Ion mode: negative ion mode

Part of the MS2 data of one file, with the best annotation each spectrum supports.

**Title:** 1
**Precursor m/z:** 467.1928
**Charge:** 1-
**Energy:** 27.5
> 71.014: 100 (C3H3O2-)
> 59.014: 53 (C2H3O2-)
> 467.192: 38 (C23H31O10- (precursor))
> 245.119: 34 (C15H17O3-)
> 137.025: 32 (C7H5O3-)
> 85.030: 32 (C4H5O2-)
> 73.030: 31 (C3H5O2-)
> 263.129: 30 (C15H19O4-)
> 101.025: 16 (C4H5O3-)
> 425.183: 12 (C21H29O9- (C2H2O lost))
> 217.124: 12 (C14H17O2-)
> 219.139: 11 (C14H19O2-)
> 247.134: 11 (C15H19O3-)
> 287.129: 10 (C17H19O4-)
> 124.017: 10
> 235.134: 9 (C14H19O3-)
> 179.108: 9 (C11H15O2-)
> 135.046: 9 (C8H7O2-)
END
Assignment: Likely formula C23H32O10 ([M-H]-, ion C23H31O10-).

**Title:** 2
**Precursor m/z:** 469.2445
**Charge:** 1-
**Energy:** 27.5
> 174.017: 100 (C6H6O6-•)
> 333.207: 60 (C20H29O4-)
> 135.045: 56 (C8H7O2-)
> 351.217: 54 (C20H31O5-)
> 135.030: 42 (C4H7O5-)
> 307.229: 41 (C19H31O3-)
> 347.222: 40
> 161.024: 38 (C9H5O3-)
> 373.204: 33
> 179.035: 32 (C9H7O4-)
> 279.233: 26 (C18H31O2-)
> 72.993: 25 (C2HO3-)
> 433.221: 25
> 75.009: 25 (C2H3O3-)
> 295.228: 21 (C18H31O3-)
> 403.212: 19 (C23H31O6- (CH6O3 lost))
> 329.212: 18 (C21H29O3-)
> 451.234: 17 (C24H35O8- (H2O lost))
END
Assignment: Likely formula C24H38O9 ([M-H]-, ion C24H37O9-).

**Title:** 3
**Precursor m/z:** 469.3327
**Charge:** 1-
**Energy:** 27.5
> 469.333: 100 (C30H45O4- (precursor))
> 423.327: 78 (C29H43O2- (CH2O2 lost))
> 424.331: 11
> 407.295: 4 (C28H39O2- (C2H6O2 lost))
> 393.280: 3
> 425.346: 3
> 409.311: 2
END
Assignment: Ion formula C30H45O4-; adduct and structure open. Likely class: Prenol lipids.

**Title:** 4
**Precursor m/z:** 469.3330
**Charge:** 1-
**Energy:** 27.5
> 469.333: 100 (C30H45O4- (precursor))
> 439.322: 78 (C29H43O3- (CH2O lost))
> 440.325: 11
END
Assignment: Ion formula C30H45O4-; adduct and structure open.

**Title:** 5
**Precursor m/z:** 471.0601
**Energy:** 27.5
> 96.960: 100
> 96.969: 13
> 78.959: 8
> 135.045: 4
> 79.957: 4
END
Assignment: Not annotated.

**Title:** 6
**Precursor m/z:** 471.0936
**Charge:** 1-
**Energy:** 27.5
> 203.035: 100 (C11H7O4-)
> 119.050: 90 (C8H7O-)
> 134.038: 90 (C8H6O2-•)
> 233.046: 71 (C12H9O5-)
> 277.036: 69 (C13H9O7-)
> 193.051: 62 (C10H9O4-)
> 307.047: 58 (C14H11O8-)
> 175.040: 48 (C10H7O3-)
> 145.030: 45 (C9H5O2-)
> 163.040: 42 (C9H7O3-)
> 147.046: 34 (C9H7O2-)
> 87.009: 34 (C3H3O3-)
> 72.993: 28 (C2HO3-)
> 149.009: 23 (C4H5O6-)
> 160.017: 18
> 149.061: 18 (C9H9O2-)
> 112.988: 18 (C4HO4-)
> 162.033: 18 (C9H6O3-•)
END
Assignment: Likely formula C23H20O11 ([M-H]-, ion C23H19O11-).
Structure candidates for C23H20O11 [M-H]-, most likely first: COc1cc(C=CC(=O)OC(C(=O)O)C(OC(=O)C=Cc2ccc(O)cc2)C(=O)O)ccc1O (in silico): 0.16; none of these: 0.84

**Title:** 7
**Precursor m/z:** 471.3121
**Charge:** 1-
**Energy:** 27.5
> 471.311: 100 (C29H43O5- (precursor))
> 453.301: 16 (C29H41O4- (H2O lost))
> 78.919: 4
> 391.300: 2 (C28H39O- (CH4O4 lost))
> 409.312: 2 (C28H41O2- (CH2O3 lost))
> 454.307: 2
> 71.050: 1 (C4H7O-)
> 61.988: 1
> 308.272: 1
> 182.780: 1
> 411.290: 1 (C27H39O3- (C2H4O2 lost))
> 402.445: 1
END
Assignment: Ion formula C29H43O5-; adduct and structure open.

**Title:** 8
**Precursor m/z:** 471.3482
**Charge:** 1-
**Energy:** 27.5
> 471.348: 100 (C30H47O4- (precursor))
> 453.338: 8 (C30H45O3- (H2O lost))
> 425.344: 3 (C29H45O2- (CH2O2 lost))
> 407.331: 2 (C29H43O- (CH2O2 + H2O lost))
> 379.302: 1 (C27H39O- (C3H8O3 lost))
> 454.343: 1
> 116.929: 1
> 60.993: 1 (CHO3-)
> 83.051: 1 (C5H7O-)
> 407.654: 1
> 278.213: 1
> 179.034: 1
END
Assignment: Ion formula C30H47O4-; adduct and structure open. Likely class: Prenol lipids.

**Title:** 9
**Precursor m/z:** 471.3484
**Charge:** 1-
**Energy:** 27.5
> 471.348: 100 (C30H47O4- (precursor))
> 407.332: 6 (C29H43O- (CH2O2 + H2O lost))
> 60.993: 4 (CHO3-)
> 453.339: 3 (C30H45O3- (H2O lost))
> 427.322: 2 (C28H43O3- (C2H4O lost))
> 137.097: 1 (C9H13O-)
> 345.172: 1
> 408.336: 1
> 405.318: 1
> 441.337: 1 (C29H45O3- (CH2O lost))
> 97.066: 1 (C6H9O-)
> 303.813: 1
END
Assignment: Ion formula C30H47O4-; adduct and structure open. Likely class: Prenol lipids.

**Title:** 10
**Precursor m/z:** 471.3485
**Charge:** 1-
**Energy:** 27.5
> 471.348: 100 (C30H47O4- (precursor))
> 407.333: 4 (C29H43O- (CH2O2 + H2O lost))
> 353.285: 4 (C25H37O-)
> 351.270: 3 (C25H35O-)
> 266.999: 3
> 60.993: 1 (CHO3-)
> 453.338: 1 (C30H45O3- (H2O lost))
> 425.345: 1
> 383.296: 1 (C26H39O2- (C4H8O2 lost))
> 423.327: 1 (C29H43O2- (CH4O2 lost))
END
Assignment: Ion formula C30H47O4-; adduct and structure open. Likely class: Prenol lipids.

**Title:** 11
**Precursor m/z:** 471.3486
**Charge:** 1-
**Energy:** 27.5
> 471.348: 100 (C30H47O4- (precursor))
> 453.338: 39 (C30H45O3- (H2O lost))
> 407.332: 9 (C29H43O- (CH2O2 + H2O lost))
> 451.322: 9
> 391.302: 4 (C28H39O- (C2H8O3 lost))
> 405.317: 4 (C29H41O- (CH6O3 lost))
> 454.341: 4
> 97.066: 3 (C6H9O-)
> 161.024: 3 (C9H5O3-)
> 389.284: 1
> 441.337: 1
END
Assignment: Ion formula C30H47O4-; adduct and structure open. Likely class: Prenol lipids.

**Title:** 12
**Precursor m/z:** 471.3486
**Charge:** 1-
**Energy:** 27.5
> 471.351: 100 (C30H47O4- (precursor))
> 407.332: 6 (C29H43O- (CH2O2 + H2O lost))
> 61.988: 4
> 161.025: 3 (C9H5O3-)
> 135.046: 2 (C8H7O2-)
> 441.302: 2 (C28H41O4- (C2H6 lost))
> 71.050: 1 (C4H7O-)
> 97.066: 1 (C6H9O-)
> 179.036: 1
> 425.346: 1
> 72.993: 1 (C2HO3-)
> 100.897: 1
> 366.845: 1
END
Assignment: Ion formula C30H47O4-; adduct and structure open. Likely class: Prenol lipids.

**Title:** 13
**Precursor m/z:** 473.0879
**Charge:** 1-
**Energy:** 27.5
> 321.041: 100
> 339.051: 63 (C18H11O7-)
> 293.046: 32 (C17H9O5-)
> 109.030: 29 (C6H5O2-)
> 473.088: 23 (C26H17O9- (precursor))
> 185.025: 22
> 279.030: 21
> 277.051: 21 (C17H9O4-)
> 249.056: 19 (C16H9O3-)
> 265.051: 18 (C16H9O4-)
> 295.061: 18 (C17H11O5-)
> 221.061: 11 (C15H9O2-)
> 251.035: 9
> 322.044: 9
> 280.037: 7
> 248.048: 7
> 267.067: 6 (C16H11O4-)
> 150.033: 6
END
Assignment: Likely formula C26H18O9 ([M-H]-, ion C26H17O9-).

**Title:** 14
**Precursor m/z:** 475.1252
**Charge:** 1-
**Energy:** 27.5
> 119.050: 100 (C8H7O-)
> 163.040: 46 (C9H7O3-)
> 475.125: 22 (C23H23O11- (precursor))
> 311.078: 21 (C14H15O8-)
> 297.062: 18 (C13H13O8-)
> 153.020: 13 (C7H5O4-)
> 59.014: 12 (C2H3O2-)
> 167.035: 10 (C8H7O4-)
> 109.030: 8 (C6H5O2-)
> 134.038: 8
> 177.056: 8 (C10H9O3-)
> 193.051: 5 (C10H9O4-)
> 161.025: 4 (C9H5O3-)
> 178.028: 4
> 281.068: 4
> 137.025: 4
> 93.035: 3
> 152.012: 3
END
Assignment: Ion formula C23H23O11-; adduct and structure open.

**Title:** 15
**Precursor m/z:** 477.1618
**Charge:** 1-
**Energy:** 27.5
> 197.046: 100 (C9H9O5-)
> 477.161: 92 (C20H29O13- (precursor))
> 331.176: 84 (C16H27O7-)
> 59.014: 59 (C2H3O2-)
> 101.024: 57 (C4H5O3-)
> 71.014: 52 (C3H3O2-)
> 121.030: 39 (C7H5O2-)
> 153.056: 35 (C8H9O3-)
> 85.030: 32 (C4H5O2-)
> 73.030: 29 (C3H5O2-)
> 239.056: 26 (C11H11O6-)
> 161.046: 24 (C6H9O5-)
> 83.014: 22 (C4H3O2-)
> 113.025: 22 (C5H5O3-)
> 89.024: 13 (C3H5O3-)
> 181.087: 11 (C10H13O3-)
> 137.024: 10 (C7H5O3-)
> 182.022: 10
END
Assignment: Ion formula C20H29O13-; adduct and structure open.

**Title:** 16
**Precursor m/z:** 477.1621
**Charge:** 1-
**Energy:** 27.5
> 167.035: 100 (C8H7O4-)
> 477.162: 61 (C20H29O13- (precursor))
> 123.045: 34 (C7H7O2-)
> 209.046: 33 (C10H9O5-)
> 59.014: 14 (C2H3O2-)
> 71.014: 12 (C3H3O2-)
> 152.012: 10 (C7H4O4-•)
> 269.066: 9 (C12H13O7-)
> 108.022: 8
> 101.025: 7 (C4H5O3-)
> 91.019: 7
> 151.004: 6
> 166.027: 5
> 181.050: 5 (C9H9O4-)
> 239.056: 5 (C11H11O6-)
> 165.078: 5 (C6H13O5-)
> 197.046: 5 (C9H9O5-)
> 89.025: 4 (C3H5O3-)
END
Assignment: Likely formula C20H30O13 ([M-H]-, ion C20H29O13-).

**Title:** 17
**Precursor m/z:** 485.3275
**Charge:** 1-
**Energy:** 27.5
> 485.328: 100 (C30H45O5- (precursor))
> 467.317: 17 (C30H43O4- (H2O lost))
> 425.307: 3 (C28H41O3- (C2H4O2 lost))
> 71.050: 2 (C4H7O-)
> 437.304: 2
> 468.322: 2
> 423.326: 1
> 393.319: 1
> 164.864: 1
> 369.281: 1 (C25H37O2-)
> 120.092: 1
> 219.896: 1
> 157.855: 1
END
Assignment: Ion formula C30H45O5-; adduct and structure open. Likely class: Prenol lipids.

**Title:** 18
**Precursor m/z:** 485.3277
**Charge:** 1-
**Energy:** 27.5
> 485.328: 100 (C30H45O5- (precursor))
> 455.317: 10 (C29H43O4- (CH2O lost))
> 437.307: 2 (C29H41O3- (CH4O2 lost))
> 449.365: 1
> 456.322: 1
END
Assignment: Ion formula C30H45O5-; adduct and structure open.

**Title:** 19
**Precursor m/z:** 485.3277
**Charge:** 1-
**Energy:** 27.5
> 485.328: 100 (C30H45O5- (precursor))
> 467.317: 2 (C30H43O4- (H2O lost))
> 69.081: 1
> 83.050: 1 (C5H7O-)
> 125.873: 1
END
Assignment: Ion formula C30H45O5-; adduct and structure open.

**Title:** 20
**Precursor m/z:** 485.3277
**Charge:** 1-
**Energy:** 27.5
> 485.328: 100 (C30H45O5- (precursor))
> 455.317: 51 (C29H43O4- (CH2O lost))
> 456.319: 5
> 437.305: 3 (C29H41O3- (CH4O2 lost))
END
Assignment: Ion formula C30H45O5-; adduct and structure open.

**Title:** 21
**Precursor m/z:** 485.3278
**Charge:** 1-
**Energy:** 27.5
> 485.328: 100 (C30H45O5- (precursor))
> 467.317: 19 (C30H43O4- (H2O lost))
> 135.045: 5 (C8H7O2-)
> 179.035: 4 (C9H7O4-)
> 281.119: 4
> 71.050: 3 (C4H7O-)
> 437.306: 3 (C29H41O3- (CH4O2 lost))
> 305.103: 2
> 425.307: 2 (C28H41O3- (C2H4O2 lost))
> 423.328: 2 (C29H43O2- (CH2O3 lost))
> 468.323: 2
> 393.315: 1
> 161.024: 1 (C9H5O3-)
> 377.285: 1 (C27H37O-)
> 441.336: 1
> 73.030: 1
> 261.076: 1
> 369.278: 1
END
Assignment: Ion formula C30H45O5-; adduct and structure open. Likely class: Prenol lipids.

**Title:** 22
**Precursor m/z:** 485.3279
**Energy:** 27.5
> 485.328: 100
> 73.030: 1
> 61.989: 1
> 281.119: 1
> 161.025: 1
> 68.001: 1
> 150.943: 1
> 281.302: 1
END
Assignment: Unknown.

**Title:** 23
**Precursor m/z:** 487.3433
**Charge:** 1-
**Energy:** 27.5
> 487.344: 100 (C30H47O5- (precursor))
> 469.333: 14 (C30H45O4- (H2O lost))
> 467.318: 3
> 71.050: 2 (C4H7O-)
> 427.322: 1 (C28H43O3- (C2H4O2 lost))
> 423.326: 1 (C29H43O2- (CH2O2 + H2O lost))
> 393.315: 1
> 58.006: 1
> 437.310: 1
> 470.333: 1
> 421.314: 1
> 152.091: 1
> 391.298: 1
> 446.312: 1
> 54.966: 1
END
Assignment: Ion formula C30H47O5-; adduct and structure open.

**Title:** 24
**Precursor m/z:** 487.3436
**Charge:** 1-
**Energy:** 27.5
> 487.344: 100 (C30H47O5- (precursor))
> 423.329: 3 (C29H43O2- (CH2O2 + H2O lost))
> 393.316: 2 (C28H41O- (C2H6O4 lost))
> 60.993: 2 (CHO3-)
> 59.014: 2 (C2H3O2-)
> 343.285: 1 (C20H39O4-)
> 377.285: 1 (C27H37O-)
> 113.025: 1 (C5H5O3-)
> 71.014: 1 (C3H3O2-)
> 469.332: 1 (C30H45O4- (H2O lost))
> 85.030: 1 (C4H5O2-)
> 101.024: 1 (C4H5O3-)
> 351.270: 1 (C25H35O-)
> 369.280: 1 (C25H37O2-)
> 58.006: 1
> 161.025: 1 (C9H5O3-)
> 283.134: 1
END
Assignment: Ion formula C30H47O5-; adduct and structure open. Likely class: Prenol lipids.

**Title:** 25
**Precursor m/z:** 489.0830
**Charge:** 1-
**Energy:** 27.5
> 135.045: 100 (C8H7O2-)
> 327.051: 17 (C17H11O7-)
> 237.056: 10 (C15H9O3-)
> 309.040: 10 (C17H9O6-)
> 179.035: 8 (C9H7O4-)
> 161.025: 7 (C9H5O3-)
> 72.993: 7 (C2HO3-)
> 134.038: 6
> 209.061: 5 (C14H9O2-)
> 59.014: 5 (C2H3O2-)
> 193.066: 4 (C14H9O-)
> 133.030: 4
END
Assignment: Likely formula C26H18O10 ([M-H]-, ion C26H17O10-).

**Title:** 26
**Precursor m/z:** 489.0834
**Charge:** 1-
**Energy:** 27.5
> 265.051: 100 (C16H9O4-)
> 309.041: 80 (C17H9O6-)
> 135.045: 15 (C8H7O2-)
> 248.048: 11
> 59.014: 7 (C2H3O2-)
> 264.043: 7
> 219.045: 7
> 266.054: 6
> 310.044: 6
> 489.083: 5 (C26H17O10- (precursor))
> 247.040: 4
END
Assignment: Likely formula C26H18O10 ([M-H]-, ion C26H17O10-).

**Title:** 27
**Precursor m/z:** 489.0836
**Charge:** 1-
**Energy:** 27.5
> 135.045: 100 (C8H7O2-)
> 327.051: 20 (C17H11O7-)
> 237.056: 12 (C15H9O3-)
> 309.041: 11 (C17H9O6-)
> 72.993: 8 (C2HO3-)
> 134.038: 7
> 179.035: 6 (C9H7O4-)
> 193.066: 6 (C14H9O-)
> 209.061: 6 (C14H9O2-)
> 161.025: 4 (C9H5O3-)
END
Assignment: Likely formula C26H18O10 ([M-H]-, ion C26H17O10-).

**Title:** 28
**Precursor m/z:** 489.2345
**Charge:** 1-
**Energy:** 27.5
> 59.014: 100 (C2H3O2-)
> 71.014: 26 (C3H3O2-)
> 89.025: 21 (C3H5O3-)
> 101.025: 16 (C4H5O3-)
> 113.025: 10 (C5H5O3-)
> 85.030: 9 (C4H5O2-)
> 447.224: 9 (C21H35O10- (C2H2O lost))
> 73.030: 9 (C3H5O2-)
> 191.057: 8 (C7H11O6-)
> 119.035: 8 (C4H7O4-)
> 131.035: 7 (C5H7O4-)
> 293.046: 7
> 149.045: 5 (C5H9O5-)
> 179.056: 5 (C6H11O6-)
> 311.056: 5
> 315.181: 5 (C16H27O6-)
> 83.014: 4
> 109.030: 4
END
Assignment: Ion formula C23H37O11-; adduct and structure open.

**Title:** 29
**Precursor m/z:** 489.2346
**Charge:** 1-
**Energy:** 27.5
> 59.014: 100 (C2H3O2-)
> 71.014: 36 (C3H3O2-)
> 89.025: 29 (C3H5O3-)
> 101.025: 28 (C4H5O3-)
> 73.029: 20 (C3H5O2-)
> 191.057: 19 (C7H11O6-)
> 113.025: 16 (C5H5O3-)
> 131.035: 15 (C5H7O4-)
> 451.197: 13
> 293.046: 13
> 149.046: 11 (C5H9O5-)
> 137.024: 9 (C7H5O3-)
> 85.030: 9 (C4H5O2-)
> 447.223: 9 (C21H35O10- (C2H2O lost))
> 119.035: 8 (C4H7O4-)
> 311.057: 8
> 83.014: 7 (C4H3O2-)
> 109.029: 6 (C6H5O2-)
END
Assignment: Ion formula C23H37O11-; adduct and structure open.
